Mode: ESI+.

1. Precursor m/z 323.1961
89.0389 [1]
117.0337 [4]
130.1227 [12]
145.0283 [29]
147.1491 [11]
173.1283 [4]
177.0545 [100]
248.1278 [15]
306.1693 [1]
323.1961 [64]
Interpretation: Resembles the [M+H]+ spectrum of Feruloylputrescine (COc1cc(C=CC(=O)NCCCCN)ccc1O, m/z 265.1547); the precursor differs by +C3H6O. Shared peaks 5, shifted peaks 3. Formula C17H26N2O4, [M+H]+. The formula is firmer than the structure. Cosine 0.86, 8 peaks. tR 161 s.

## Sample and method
Organism: Stachytarpheta cayennensis
Acquired on: Q Exactive
Preparation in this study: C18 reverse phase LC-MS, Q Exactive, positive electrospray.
Sample: extract: methanol-water (4:1); method: C18 reverse phase, positive mode, Q Exactive; material: plant; latitude and longitude as deposited: 21.59 N, 157.96 W
Project: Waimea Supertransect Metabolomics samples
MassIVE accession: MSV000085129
